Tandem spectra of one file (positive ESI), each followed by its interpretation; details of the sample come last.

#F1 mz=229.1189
intense (> 20 %): 84.044 [C4H6NO+ (C6H11NO3 lost)], 118.086 [C5H12NO2+ (C5H5NO2 lost)], 183.113 [C9H15N2O2+ (CH2O2 lost)]
moderate (5–20 %): 86.096 [C5H12N+ (C5H5NO4 lost)], 116.070 [C5H10NO2+ (C5H7NO2 lost)], 138.091 [C8H12NO+ (C2H5NO3 lost)], 155.117 [C8H15N2O+ (C2H2O3 lost)], 229.120 [C10H17N2O4+ precursor]
faint (≤ 5 %): 84.960, 129.039, 147.050, 157.034, 167.070, 169.086, 183.049, 185.012, 185.048, 185.078, 187.027, 188.046, 201.043, 201.061, 206.057, 210.991, 211.045, 211.062, 211.107 [C10H15N2O3+ (H2O lost)], 219.054
Call: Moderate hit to Pyroglutamylvaline, C1(=O)CCC(C(=O)NC(C(=O)O)C(C)C)N1; C10H16N2O4 as [M+H]+. The formula is firmer than the structure. Belongs to Organic acids and derivatives > Carboxylic acids and derivatives. Retention 0.7 min.

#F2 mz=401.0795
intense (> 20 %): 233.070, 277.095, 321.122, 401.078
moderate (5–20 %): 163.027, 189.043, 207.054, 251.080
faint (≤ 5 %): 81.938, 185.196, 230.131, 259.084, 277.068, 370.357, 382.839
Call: Not annotated. Retention 1.0 min.

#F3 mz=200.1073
intense (> 20 %): 107.049 [C7H7O+ (C6H7N lost)], 200.107 [C13H14NO+ precursor]
moderate (5–20 %): 93.057 [C6H7N+•], 94.065 [C6H8N+ (C7H6O lost)]
faint (≤ 5 %): 84.960, 95.049 [C6H7O+ (C7H7N lost)], 96.052, 96.081 [C6H10N+ (C7H4O lost)], 100.039, 106.065 [C7H8N+ (C6H6O lost)], 112.075, 126.091, 131.019, 154.085, 154.123, 182.065, 182.096 [C13H12N+ (H2O lost)], 182.117
Call: C13H14NO+; most likely C13H13NO as [M+H]+. No structure assigned. Retention 1.1 min.

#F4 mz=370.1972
intense (> 20 %): 110.071 [C5H8N3+], 324.191 [C16H26N3O4+ (CH2O2 lost)], 370.197 [C17H28N3O6+ precursor]
moderate (5–20 %): 95.060 [C5H7N2+]
faint (≤ 5 %): 83.060 [C4H7N2+], 93.045, 111.055, 112.087 [C5H10N3+], 113.071, 156.076 [C6H10N3O2+], 288.171, 297.179, 306.181, 309.180, 325.176, 326.206 [C16H28N3O4+ (CO2 lost)], 352.186 [C17H26N3O5+ (H2O lost)]
Call: Level 3: related to the [M+H]+ ion of a known compound, O=C(O)C(Cc1cnc[nH]1)NC1CCCC1, with +C6H10O4 (+146.0579 Da). Formula C17H27N3O6, [M+H]+. Treat the relationship as a lead only. Retention 2.1 min.

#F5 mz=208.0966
intense (> 20 %): 148.039 [C8H6NO2+ (C3H8O lost)], 149.023 [C8H5O3+ (C3H9N lost)], 190.086 [C11H12NO2+ (H2O lost)]
moderate (5–20 %): 85.028 [C4H5O2+ (C7H9NO lost)], 124.120, 130.029, 150.099
faint (≤ 5 %): 86.032, 106.073, 107.085, 108.089, 110.104, 120.089, 121.028, 122.104, 123.117, 132.088, 146.104, 148.084, 148.120, 149.060, 149.096, 151.063, 162.089, 166.130, 185.070, 190.133, 208.097 [C11H14NO3+ precursor]
Call: C11H14NO3+; most likely C11H13NO3 as [M+H]+. No structure assigned. Class: Benzene and substituted derivatives. Retention 2.3 min.
Ranked candidates for C11H13NO3 [M+H]+: 0.45 2-(propylcarbamoyl)benzoic acid, CCCNC(=O)c1ccccc1C(=O)O; 0.55 other

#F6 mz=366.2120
intense (> 20 %): 86.060 [C4H8NO+], 104.071 [C4H10NO2+], 366.212 [C16H32NO8+ precursor]
moderate (5–20 %): 122.081 [C4H12NO3+], 348.202 [C16H30NO7+ (H2O lost)]
faint (≤ 5 %): 97.101, 107.085, 124.112, 125.096, 170.118, 189.112, 227.128, 238.144, 245.138, 256.154 [C13H22NO4+ (C3H10O4 lost)], 274.165, 330.191
Call: The ion is C16H32NO8+. Retention 2.4 min.

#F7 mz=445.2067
intense (> 20 %): 83.049 [C5H7O+], 89.060 [C4H9O2+], 127.075 [C7H11O2+], 133.086 [C6H13O3+], 193.086 [C11H13O3+], 247.133 [C15H19O3+ (C6H14O7 lost)], 265.143 [C15H21O4+ (C6H12O6 lost)]
moderate (5–20 %): 81.070 [C6H9+], 87.044 [C4H7O2+], 95.049 [C6H7O+], 109.065 [C7H9O+], 111.044 [C6H7O2+], 119.086 [C9H11+], 145.101 [C11H13+], 147.080 [C10H11O+], 159.116 [C12H15+], 171.101 [C9H15O3+], 175.075 [C11H11O2+], 187.112 [C13H15O+], 189.091 [C12H13O2+], 199.111 [C14H15O+], 217.122 [C14H17O2+], 229.122 [C15H17O2+], 283.165
faint (≤ 5 %): 85.028 [C4H5O2+], 105.070 [C8H9+], 159.080 [C11H11O+], 211.112 [C15H15O+]
Call: C21H33O10+; most likely C21H32O10 as [M+H]+. No structure assigned. Retention 2.5 min.

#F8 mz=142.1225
intense (> 20 %): 83.086 [C6H11+ (C2H5NO lost)], 97.101 [C7H13+ (CH3NO lost)], 125.096 [C8H13O+ (NH3 lost)], 142.123 [C8H16NO+ precursor]
moderate (5–20 %): 81.070 [C6H9+ (C2H7NO lost)], 86.060 [C4H8NO+ (C4H8 lost)], 100.076 [C5H10NO+ (C3H6 lost)], 100.112 [C6H14N+ (C2H2O lost)], 107.085 [C8H11+ (H2O + NH3 lost)]
faint (≤ 5 %): 79.054 [C6H7+ (C2H9NO lost)], 83.049, 84.081, 96.052, 96.089, 113.964, 114.055, 124.112
Call: The ion is C8H16NO+. Retention 2.5 min.

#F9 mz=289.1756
intense (> 20 %): 154.122 [C9H16NO+ (C4H9NO4 lost)], 246.170 [C12H24NO4+ (HNCO lost)]
moderate (5–20 %): 109.101 [C8H13+ (C5H12N2O5 lost)], 119.085 [C9H11+ (C4H14N2O5 lost)], 137.096 [C9H13O+ (C4H12N2O4 lost)], 172.133 [C9H18NO2+ (C4H7NO3 lost)], 228.159 [C12H22NO3+ (CH3NO2 lost)], 271.166 [C13H23N2O4+ (H2O lost)]
faint (≤ 5 %): 81.070, 91.054, 93.069, 95.049, 95.086 [C7H11+ (C6H14N2O5 lost)], 102.055, 111.080, 111.117, 136.112, 173.118, 180.102, 197.129, 211.132, 229.142 [C12H21O4+ (CH4N2O lost)], 254.139
Call: C13H25N2O5+; most likely C13H24N2O5 as [M+H]+. No structure assigned. Retention 2.6 min.

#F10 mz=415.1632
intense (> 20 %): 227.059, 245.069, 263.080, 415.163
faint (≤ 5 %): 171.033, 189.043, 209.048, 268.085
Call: Not annotated. Retention 3.1 min.

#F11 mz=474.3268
intense (> 20 %): 89.060 [C4H9O2+], 131.106 [C7H15O2+], 133.086 [C6H13O3+]
moderate (5–20 %): 87.044 [C4H7O2+], 87.080 [C5H11O+], 175.133 [C9H19O3+], 177.112 [C8H17O4+], 457.300 [C21H45O10+ (NH3 lost)]
faint (≤ 5 %): 107.070, 117.091, 131.070 [C6H11O3+], 221.138 [C10H21O5+], 415.253, 474.328 [C21H48NO10+ precursor]
Call: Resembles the [M+NH4]+ spectrum of undecaethylene glycol (OCCOCCOCCOCCOCCOCCOCCOCCOCCOCCOCCO, m/z 520.3328); the precursor differs by -CH2O2. So [M+NH4]+ of C21H44O10. The formula is firmer than the structure. Retention 3.4 min.

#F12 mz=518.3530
intense (> 20 %): 89.060 [C4H9O2+], 131.106 [C7H15O2+], 133.086 [C6H13O3+]
moderate (5–20 %): 87.044 [C4H7O2+], 87.080 [C5H11O+], 175.132 [C9H19O3+], 177.112 [C8H17O4+], 501.326 [C23H49O11+ (NH3 lost)]
faint (≤ 5 %): 107.070, 117.091 [C6H13O2+], 131.070 [C6H11O3+], 161.117, 175.097, 283.173, 314.043, 518.355 [C23H52NO11+ precursor]
Call: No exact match. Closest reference: dodecaethylene glycol, OCCOCCOCCOCCOCCOCCOCCOCCOCCOCCOCCOCCO ([M+NH4]+ 564.3590), shifted by -46.0055 (-CH2O2). Ion C23H52NO11+, neutral C23H48O11. Treat the relationship as a lead only. Retention 3.5 min.

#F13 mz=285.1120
intense (> 20 %): 221.060 [C15H9O2+ (C2H8O2 lost)], 225.091 [C15H13O2+ (C2H4O2 lost)], 253.086 [C16H13O3+ (CH4O lost)], 285.111 [C17H17O4+ precursor]
moderate (5–20 %): 81.034 [C5H5O+], 81.070 [C6H9+], 91.054 [C7H7+ (C10H10O4 lost)], 93.070 [C7H9+ (C10H8O4 lost)], 95.049 [C6H7O+ (C11H10O3 lost)], 95.085 [C7H11+ (C10H6O4 lost)], 97.065 [C6H9O+ (C11H8O3 lost)], 105.070 [C8H9+ (C9H8O4 lost)], 107.085 [C8H11+ (C9H6O4 lost)], 119.086 [C9H11+ (C8H6O4 lost)], 121.101 [C9H13+ (C8H4O4 lost)], 147.117, 161.059 [C10H9O2+ (C7H8O2 lost)], 165.069 [C13H9+ (C4H8O4 lost)], 193.064 [C14H9O+ (C3H8O3 lost)], 193.122, 210.067, 226.180, 238.063
faint (≤ 5 %): 83.085 [C6H11+], 109.101, 137.096 [C9H13O+ (C8H4O3 lost)], 215.058, 257.105
Call: The ion is C17H17O4+. Retention 3.5 min.
Ranked candidates for C17H18O5 [M+H-H2O]+: 0.40 guaiacyl chalcone, COc1cc(C=CC(O)c2ccc(O)c(OC)c2)ccc1O; 0.60 other

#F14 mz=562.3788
intense (> 20 %): 89.060 [C4H9O2+], 131.106 [C7H15O2+], 133.086 [C6H13O3+]
moderate (5–20 %): 87.044 [C4H7O2+], 87.080 [C5H11O+], 117.091 [C6H13O2+], 175.133 [C9H19O3+], 177.112 [C8H17O4+], 545.352 [C25H53O12+ (NH3 lost)]
faint (≤ 5 %): 107.070, 131.070, 175.097, 221.138, 283.174, 562.383 [C25H56NO12+ precursor]
Call: C25H56NO12+; most likely C25H52O12 as [M+NH4]+. No structure assigned. Retention 3.5 min.
Ranked candidates for C25H52O12 [M+NH4]+: 0.43 CCCOCCOCCOCCOCCOCCOCCOCCOCCOCCOCCOCCO; 0.24 CC(C)OCCOCCOCCOCCOCCOCCOCCOCCOCCOCCOCCO; 0.33 other

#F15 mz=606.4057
intense (> 20 %): 89.060 [C4H9O2+], 133.086 [C6H13O3+]
moderate (5–20 %): 87.044 [C4H7O2+], 87.080 [C5H11O+], 117.091 [C6H13O2+], 131.107 [C7H15O2+], 175.132 [C9H19O3+], 177.112 [C8H17O4+]
faint (≤ 5 %): 75.893, 95.049, 107.049, 107.070, 131.070, 259.264, 589.378 [C27H57O13+ (NH3 lost)], 606.403 [C27H60NO13+ precursor]
Call: C27H60NO13+; most likely C27H56O13 as [M+NH4]+. No structure assigned. Retention 3.6 min.
Ranked candidates for C27H56O13 [M+NH4]+: 0.28 CCCOCCOCCOCCOCCOCCOCCOCCOCCOCCOCCOCCOCCO; 0.24 CC(C)OCCOCCOCCOCCOCCOCCOCCOCCOCCOCCOCCOCCO; 0.48 other

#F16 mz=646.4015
intense (> 20 %): 215.127 [C11H19O4+]
moderate (5–20 %): 89.060 [C4H9O2+], 97.101 [C7H13+], 125.096 [C8H13O+], 133.086 [C6H13O3+], 259.153 [C13H23O5+], 303.179 [C15H27O6+]
faint (≤ 5 %): 79.054, 83.086, 87.044, 99.044, 107.085, 109.101, 135.081, 153.091, 177.111, 189.112, 197.117 [C11H17O3+], 241.141, 347.206, 380.873, 435.259, 611.361
Call: C29H60NO14+; most likely C29H56O14 as [M+NH4]+. No structure assigned. Retention 3.9 min.
Ranked candidates for C29H56O14 [M+NH4]+: 0.16 O=C(O)CCCCCCCC(=O)OCCOCCOCCOCCOCCOCCOCCOCCOCCOCCO (in silico); 0.84 other

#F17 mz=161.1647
intense (> 20 %): 116.107 [C6H14NO+ (C2H7N lost)], 161.165 [C8H21N2O+ precursor]
moderate (5–20 %): 105.070
faint (≤ 5 %): 91.054, 115.054, 119.085, 133.064, 133.101, 143.085
Call: C8H21N2O+; most likely C8H20N2O as [M+H]+. No structure assigned. Retention 4.0 min.
Ranked candidates for C8H20N2O [M+H]+: 0.18 2-[2-(dimethylamino)ethoxy]-N,N-dimethylethanamine, CN(C)CCOCCN(C)C; 0.12 CN(C)CC(C)(CO)N(C)C (in silico); 0.70 other

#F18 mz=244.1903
intense (> 20 %): 123.080 [C8H11O+ (C5H15NO2 lost)], 124.084, 152.078, 163.148 [C12H19+ (CH7NO3 lost)], 180.174 [C12H22N+ (CH2O2 + H2O lost)], 226.180 [C13H24NO2+ (H2O lost)]
moderate (5–20 %): 79.054 [C6H7+ (C7H19NO3 lost)], 81.070 [C6H9+ (C7H17NO3 lost)], 83.085 [C6H11+ (C7H15NO3 lost)], 95.085 [C7H11+ (C6H15NO3 lost)], 97.101 [C7H13+ (C6H13NO3 lost)], 106.073, 107.085 [C8H11+ (C5H15NO3 lost)], 121.101 [C9H13+ (C4H13NO3 lost)], 132.101 [C6H14NO2+ (C7H12O lost)], 151.076, 173.132 [C13H17+ (H9NO3 lost)], 181.159 [C12H21O+ (CH5NO2 lost)], 198.184 [C12H24NO+ (CH2O2 lost)], 208.169 [C13H22NO+ (2 H2O lost)]
faint (≤ 5 %): 93.070 [C7H9+ (C6H17NO3 lost)], 96.089, 97.064, 105.070 [C8H9+ (C5H17NO3 lost)], 111.080, 134.068, 180.110, 198.119
Call: C13H26NO3+; most likely C13H25NO3 as [M+H]+. No structure assigned. Retention 4.1 min.
Ranked candidates for C13H25NO3 [M+H]+: 0.13 13-amino-13-oxotridecanoic acid, NC(=O)CCCCCCCCCCCC(=O)O (in silico); 0.10 N-Undecanoylglycine, CCCCCCCCCCC(=O)NCC(=O)O; 0.77 other

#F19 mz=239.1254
intense (> 20 %): 193.083 [C9H14NaO3+ (C2H6O lost)], 239.125 [C11H20NaO4+ precursor]
moderate (5–20 %): 79.054 [C6H7+ (C5H13NaO4 lost)], 81.070 [C6H9+ (C5H11NaO4 lost)], 91.054 [C7H7+ (C4H13NaO4 lost)], 93.070 [C7H9+ (C4H11NaO4 lost)], 95.085 [C7H11+ (C4H9NaO4 lost)], 97.065 [C6H9O+ (C5H11NaO3 lost)], 107.085 [C8H11+ (C3H9NaO4 lost)], 109.065 [C7H9O+ (C4H11NaO3 lost)], 119.085 [C9H11+ (C2H9NaO4 lost)], 123.080 [C8H11O+ (C3H9NaO3 lost)], 133.101 [C10H13+ (CH7NaO4 lost)], 183.138, 193.157, 221.153
faint (≤ 5 %): 83.085 [C6H11+ (C5H9NaO4 lost)], 95.049 [C6H7O+ (C5H13NaO3 lost)], 99.044 [C5H7O2+ (C6H13NaO2 lost)], 105.070 [C8H9+ (C3H11NaO4 lost)], 109.101 [C8H13+ (C3H7NaO4 lost)], 111.080 [C7H11O+ (C4H9NaO3 lost)], 121.101 [C9H13+ (C2H7NaO4 lost)], 125.096 [C8H13O+ (C3H7NaO3 lost)], 135.080 [C9H11O+ (C2H9NaO3 lost)], 137.096 [C9H13O+ (C2H7NaO3 lost)], 153.091 [C9H13O2+ (C2H7NaO2 lost)], 159.116
Call: The ion is C11H20NaO4+. Another ion of the same compound would help confirm this. Retention 4.2 min.

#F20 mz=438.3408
intense (> 20 %): 89.060 [C4H9O2+], 183.174 [C12H23O+]
moderate (5–20 %): 81.070 [C6H9+], 95.085 [C7H11+], 99.080 [C6H11O+], 109.101 [C8H13+], 113.096 [C7H13O+], 133.086 [C6H13O3+], 165.164 [C12H21+], 239.148 [C10H23O6+ (C12H25NO lost)], 421.316 [C22H45O7+ (NH3 lost)]
faint (≤ 5 %): 83.086, 85.065, 85.101, 97.101, 107.085, 119.085, 123.117, 127.111, 177.112, 220.886, 227.201, 275.764, 306.191, 438.336
Call: C22H48NO7+; most likely C22H44O7 as [M+NH4]+. No structure assigned. Class: Organooxygen compounds. Retention 4.4 min.

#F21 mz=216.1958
intense (> 20 %): 81.070 [C6H9+ (C6H17NO2 lost)], 85.101 [C6H13+ (C6H13NO2 lost)], 95.085 [C7H11+ (C5H15NO2 lost)], 155.143 [C10H19O+ (C2H7NO lost)], 198.185 [C12H24NO+ (H2O lost)], 199.169 [C12H23O2+ (NH3 lost)], 216.197 [C12H26NO2+ precursor]
moderate (5–20 %): 137.132 [C10H17+ (C2H9NO2 lost)]
faint (≤ 5 %): 84.081 [C5H10N+ (C7H16O2 lost)], 139.079, 191.898, 198.221
Call: The ion is C12H26NO2+. Class: Organonitrogen compounds. Retention 4.6 min.

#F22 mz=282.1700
intense (> 20 %): 104.070 [C4H10NO2+ (C11H14O2 lost)], 161.096 [C11H13O+ (C4H11NO3 lost)], 282.169 [C15H24NO4+ precursor]
moderate (5–20 %): 86.060 [C4H8NO+ (C11H16O3 lost)], 264.158 [C15H22NO3+ (H2O lost)]
Call: C15H24NO4+; most likely C15H23NO4 as [M+H]+. No structure assigned. Retention 4.6 min.
Ranked candidates for C15H23NO4 [M+H]+: 0.19 CC(C)(C)c1ccc(C(=O)NC(CO)(CO)CO)cc1; 0.04 CCCCc1ccc(C(=O)NC(CO)(CO)CO)cc1; 0.77 other

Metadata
Source given for the study: Homo sapiens
Acquired on: Q Exactive
Preparation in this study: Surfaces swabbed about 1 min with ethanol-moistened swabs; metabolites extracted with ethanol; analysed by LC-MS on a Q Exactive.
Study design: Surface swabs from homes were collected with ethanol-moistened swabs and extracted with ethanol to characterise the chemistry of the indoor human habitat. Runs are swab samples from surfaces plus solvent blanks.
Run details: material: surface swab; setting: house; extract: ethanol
Data set: Homechem LCMS data
